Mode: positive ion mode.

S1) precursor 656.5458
[85.029:17] (C4H5O2+)
[144.101:13] (C7H14NO2+)
[236.149:72] (C10H22NO5+)
[428.337:17] (C24H46NO5+)
[446.347:89] (C24H48NO6+)
[654.565:20]
[656.544:100] (precursor)
Assignment: DGTS 28:0, C38H73NO7, [M+H]+; DGTS or DGTA betaine lipid by its class-specific fragments. tR 1310 s.

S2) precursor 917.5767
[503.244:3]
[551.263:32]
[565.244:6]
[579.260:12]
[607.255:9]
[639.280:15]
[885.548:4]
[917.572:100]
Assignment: Unassigned. tR 1317 s.

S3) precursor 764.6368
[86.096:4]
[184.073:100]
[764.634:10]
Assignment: Not annotated. tR 1317 s.

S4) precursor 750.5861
[104.107:100] (C5H14NO+)
[132.101:32] (C6H14NO2+)
[178.107:7] (C7H16NO4+)
[750.585:92] (precursor)
Assignment: Composition C44H80NO8+; not identified further. tR 1318 s.

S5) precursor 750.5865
[86.096:4] (C5H12N+)
[104.107:100] (C5H14NO+)
[132.102:34] (C6H14NO2+)
[178.108:7] (C7H16NO4+)
[750.586:96] (precursor)
Assignment: Composition C44H80NO8+; not identified further. Likely class: Glycerolipids. tR 1319 s.

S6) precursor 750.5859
[86.097:4] (C5H12N+)
[104.107:100] (C5H14NO+)
[105.111:5]
[132.102:34] (C6H14NO2+)
[178.108:6] (C7H16NO4+)
[750.588:88] (precursor)
Assignment: Composition C44H80NO8+; not identified further. Likely class: Glycerolipids. tR 1320 s.

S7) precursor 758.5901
[144.102:6] (C7H14NO2+)
[184.073:62]
[236.149:36] (C10H22NO5+)
[474.379:19] (C26H52NO6+)
[520.362:32] (C30H50NO6+)
[758.589:100] (precursor)
Assignment: Level 3: DGTS 36:5 | C46H79NO7 | [M+H]+. tR 1326 s.

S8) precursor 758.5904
[144.102:8] (C7H14NO2+)
[184.073:63]
[236.148:36] (C10H22NO5+)
[474.378:20] (C26H52NO6+)
[520.363:27] (C30H50NO6+)
[758.590:100] (precursor)
Assignment: DGTS or DGTA betaine lipid; DGTS 36:5; C46H79NO7; [M+H]+. tR 1327 s.

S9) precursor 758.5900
[144.102:7] (C7H14NO2+)
[184.073:75]
[236.149:38] (C10H22NO5+)
[474.378:23] (C26H52NO6+)
[520.363:28] (C30H50NO6+)
[758.589:100] (precursor)
Assignment: Level 3: DGTS 36:5 | C46H79NO7 | [M+H]+. tR 1329 s.

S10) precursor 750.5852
[104.107:99] (C5H14NO+)
[132.102:30] (C6H14NO2+)
[178.107:5] (C7H16NO4+)
[750.586:100] (precursor)
Assignment: Composition C44H80NO8+; not identified further. Likely class: Glycerolipids. tR 1334 s.

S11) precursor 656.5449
[85.028:6] (C4H5O2+)
[144.102:13] (C7H14NO2+)
[162.112:4] (C7H16NO3+)
[236.148:86] (C10H22NO5+)
[428.336:22] (C24H46NO5+)
[446.347:100] (C24H48NO6+)
[654.565:4]
[656.544:98] (precursor)
Assignment: Lipid: DGTS 28:0 (C38H73NO7, [M+H]+). Sum composition; the individual chains are not resolved. tR 1335 s.

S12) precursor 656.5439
[85.028:6] (C4H5O2+)
[144.102:14] (C7H14NO2+)
[162.113:5] (C7H16NO3+)
[236.149:89] (C10H22NO5+)
[428.337:22] (C24H46NO5+)
[446.348:100] (C24H48NO6+)
[654.566:4]
[656.546:91] (precursor)
Assignment: [M+H]+ of DGTS 28:0, C38H73NO7 (rule-based lipid annotation). tR 1337 s.

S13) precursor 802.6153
[104.107:100] (C5H14NO+)
[132.101:36] (C6H14NO2+)
[178.107:7] (C7H16NO4+)
[800.600:42]
[802.615:60] (precursor)
Assignment: Ion C48H84NO8+, likely [M+H]+ of C48H83NO8; structure open. tR 1339 s.

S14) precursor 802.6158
[104.107:100] (C5H14NO+)
[132.102:36] (C6H14NO2+)
[178.107:7] (C7H16NO4+)
[800.603:40]
[802.618:70] (precursor)
Assignment: Ion C48H84NO8+, likely [M+H]+ of C48H83NO8; structure open. Likely class: Glycerolipids. tR 1341 s.

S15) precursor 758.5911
[86.097:3]
[144.102:7] (C7H14NO2+)
[184.073:65]
[236.149:45] (C10H22NO5+)
[474.379:23] (C26H52NO6+)
[502.354:5] (C30H48NO5+)
[520.365:32] (C30H50NO6+)
[758.591:100] (precursor)
Assignment: Lipid: DGTS 36:5 (C46H79NO7, [M+H]+). tR 1341 s.

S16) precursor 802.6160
[104.107:100] (C5H14NO+)
[132.102:35] (C6H14NO2+)
[178.107:6] (C7H16NO4+)
[800.600:17]
[802.616:74] (precursor)
Assignment: Ion C48H84NO8+, likely [M+H]+ of C48H83NO8; structure open. tR 1349 s.

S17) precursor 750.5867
[104.107:91] (C5H14NO+)
[132.102:23] (C6H14NO2+)
[178.107:5] (C7H16NO4+)
[750.585:100] (precursor)
Assignment: Composition C44H80NO8+; not identified further. Likely class: Glycerolipids. tR 1350 s.

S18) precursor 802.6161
[86.096:5] (C5H12N+)
[104.107:100] (C5H14NO+)
[132.101:36] (C6H14NO2+)
[178.107:6] (C7H16NO4+)
[184.073:5]
[800.600:17]
[802.616:79] (precursor)
Assignment: Ion C48H84NO8+, likely [M+H]+ of C48H83NO8; structure open. Likely class: Glycerolipids. tR 1350 s.

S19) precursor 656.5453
[85.028:4] (C4H5O2+)
[144.102:10] (C7H14NO2+)
[236.148:70] (C10H22NO5+)
[428.336:17] (C24H46NO5+)
[446.346:82] (C24H48NO6+)
[654.565:3]
[656.543:100] (precursor)
Assignment: Level 3: DGTS 28:0 | C38H73NO7 | [M+H]+. tR 1351 s.

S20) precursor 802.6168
[86.096:4] (C5H12N+)
[104.107:100] (C5H14NO+)
[132.102:35] (C6H14NO2+)
[178.107:7] (C7H16NO4+)
[184.073:5]
[800.601:17]
[802.616:80] (precursor)
Assignment: Ion C48H84NO8+, likely [M+H]+ of C48H83NO8; structure open. Likely class: Glycerolipids. tR 1352 s.

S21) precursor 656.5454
[85.028:4] (C4H5O2+)
[144.102:9] (C7H14NO2+)
[236.149:63] (C10H22NO5+)
[428.336:16] (C24H46NO5+)
[446.347:76] (C24H48NO6+)
[654.566:4]
[656.544:100] (precursor)
Assignment: [M+H]+ of DGTS 28:0, C38H73NO7 (rule-based lipid annotation). tR 1352 s.

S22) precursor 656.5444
[85.028:7] (C4H5O2+)
[144.102:15] (C7H14NO2+)
[236.149:94] (C10H22NO5+)
[428.336:21] (C24H46NO5+)
[446.347:99] (C24H48NO6+)
[654.565:4]
[656.544:100] (precursor)
Assignment: Fragments are those of a DGTS or DGTA betaine lipid. Mass fits DGTS 28:0, C38H73NO7, as [M+H]+. tR 1353 s.

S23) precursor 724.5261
[81.070:10] (C6H9+)
[95.086:16] (C7H11+)
[104.107:100] (C5H14NO+)
[119.085:11] (C9H11+)
[132.102:32] (C6H14NO2+)
[266.284:19] (C18H36N+)
[361.273:67] (C23H37O3+)
[364.259:44]
[583.505:16]
[724.524:59] (precursor)
Assignment: Ion C41H75NO7P+, likely [M+H]+ of C41H74NO7P; structure open. Likely class: Glycerophospholipids. tR 1355 s.

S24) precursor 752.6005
[86.096:4] (C5H12N+)
[104.107:100] (C5H14NO+)
[132.101:32] (C6H14NO2+)
[178.107:6] (C7H16NO4+)
[750.583:8]
[752.600:79] (precursor)
Assignment: Best ion formula, uncertain: C44H82NO8+. tR 1357 s.

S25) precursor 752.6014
[104.107:97] (C5H14NO+)
[132.101:31] (C6H14NO2+)
[178.106:6] (C7H16NO4+)
[750.585:7]
[752.600:100] (precursor)
Assignment: Best ion formula, uncertain: C44H82NO8+. tR 1359 s.

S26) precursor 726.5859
[95.086:8] (C7H11+)
[104.107:83] (C5H14NO+)
[132.102:30] (C6H14NO2+)
[178.106:8]
[361.273:31] (C23H37O3+)
[364.259:15]
[583.504:7]
[685.433:12]
[724.524:22]
[726.584:100] (precursor)
Assignment: Ion C42H80NO8+, likely [M+H]+ of C42H79NO8; structure open. Likely class: Glycerolipids. tR 1359 s.

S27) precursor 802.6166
[86.096:4] (C5H12N+)
[104.107:100] (C5H14NO+)
[132.102:32] (C6H14NO2+)
[184.073:7]
[800.601:9]
[802.616:75] (precursor)
Assignment: Ion C48H84NO8+, likely [M+H]+ of C48H83NO8; structure open. tR 1364 s.

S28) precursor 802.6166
[86.096:4] (C5H12N+)
[104.107:100] (C5H14NO+)
[132.101:31] (C6H14NO2+)
[184.074:7]
[800.601:10]
[802.616:83] (precursor)
Assignment: Ion C48H84NO8+, likely [M+H]+ of C48H83NO8; structure open. Likely class: Glycerolipids. tR 1366 s.

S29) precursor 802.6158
[86.096:5] (C5H12N+)
[104.107:100] (C5H14NO+)
[132.102:33] (C6H14NO2+)
[800.601:10]
[802.617:73] (precursor)
Assignment: Ion C48H84NO8+, likely [M+H]+ of C48H83NO8; structure open. Likely class: Glycerolipids. tR 1367 s.

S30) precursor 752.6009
[104.107:100] (C5H14NO+)
[132.102:33] (C6H14NO2+)
[178.108:7] (C7H16NO4+)
[752.603:100] (precursor)
Assignment: Best ion formula, uncertain: C44H82NO8+. tR 1372 s.

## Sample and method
Species: Orbicella faveolata
MS platform: impact II
Preparation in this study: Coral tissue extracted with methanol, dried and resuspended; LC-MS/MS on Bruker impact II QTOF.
Treatment: amoxicillin and epoxy
Setting: ECA
Time: Summer
Material: coral tissue extract
Data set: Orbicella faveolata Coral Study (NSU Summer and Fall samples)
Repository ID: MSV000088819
